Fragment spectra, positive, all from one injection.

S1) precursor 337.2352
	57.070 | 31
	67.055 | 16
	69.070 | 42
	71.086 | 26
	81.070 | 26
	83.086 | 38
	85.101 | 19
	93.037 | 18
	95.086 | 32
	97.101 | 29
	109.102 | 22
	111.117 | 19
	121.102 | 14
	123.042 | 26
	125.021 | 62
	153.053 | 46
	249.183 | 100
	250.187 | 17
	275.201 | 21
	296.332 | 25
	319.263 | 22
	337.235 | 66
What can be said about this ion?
Composition C18H34NaO4+; not identified further. Another ion of the same compound would help confirm this. (p = 0.95). Eluted at 5.4 min.

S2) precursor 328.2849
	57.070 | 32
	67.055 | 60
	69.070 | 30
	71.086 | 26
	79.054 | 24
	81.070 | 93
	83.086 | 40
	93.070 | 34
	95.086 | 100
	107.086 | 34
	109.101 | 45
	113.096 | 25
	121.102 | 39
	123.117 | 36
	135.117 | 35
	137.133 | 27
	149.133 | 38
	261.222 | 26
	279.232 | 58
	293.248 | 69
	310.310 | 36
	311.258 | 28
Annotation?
Ion C19H38NO3+, likely [M+NH4]+ of C19H34O3; structure open. (p = 0.98). Eluted at 5.4 min.

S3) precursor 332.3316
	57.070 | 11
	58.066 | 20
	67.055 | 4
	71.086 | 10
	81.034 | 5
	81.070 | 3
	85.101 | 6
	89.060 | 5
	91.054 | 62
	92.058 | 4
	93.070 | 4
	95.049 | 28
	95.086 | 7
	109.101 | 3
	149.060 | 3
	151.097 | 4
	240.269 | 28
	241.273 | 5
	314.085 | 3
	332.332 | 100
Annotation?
Composition C23H42N+; not identified further. (p = 1.00). Eluted at 5.5 min.

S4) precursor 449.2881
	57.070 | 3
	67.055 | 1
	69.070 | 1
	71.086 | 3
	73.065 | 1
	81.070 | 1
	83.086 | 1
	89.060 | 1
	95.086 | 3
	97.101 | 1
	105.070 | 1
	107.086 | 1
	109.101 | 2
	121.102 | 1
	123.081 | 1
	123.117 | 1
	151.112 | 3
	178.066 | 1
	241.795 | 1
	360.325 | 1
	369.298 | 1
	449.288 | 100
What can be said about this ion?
Composition C24H42NaO6+; not identified further. Another ion of the same compound would help confirm this. (p = 0.93). Eluted at 5.5 min.

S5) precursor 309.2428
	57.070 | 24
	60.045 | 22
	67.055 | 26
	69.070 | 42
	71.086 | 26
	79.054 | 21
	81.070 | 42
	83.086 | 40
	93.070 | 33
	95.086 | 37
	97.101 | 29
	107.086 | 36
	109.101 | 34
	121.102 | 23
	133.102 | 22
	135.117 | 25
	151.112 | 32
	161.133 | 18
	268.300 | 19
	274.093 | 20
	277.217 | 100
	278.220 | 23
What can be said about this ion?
Composition C19H33O3+; not identified further. Likely class: Fatty Acyls. (p = 0.99). Eluted at 5.6 min.

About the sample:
Sample origin: Mus musculus
Acquired on: Q Exactive
Study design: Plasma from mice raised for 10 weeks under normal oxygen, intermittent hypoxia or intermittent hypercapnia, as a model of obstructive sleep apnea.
This injection: time: 10 weeks; material: blood plasma
Dataset: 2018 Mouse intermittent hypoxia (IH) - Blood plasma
Keywords: intermittent hypoxia, Blood plasma
MassIVE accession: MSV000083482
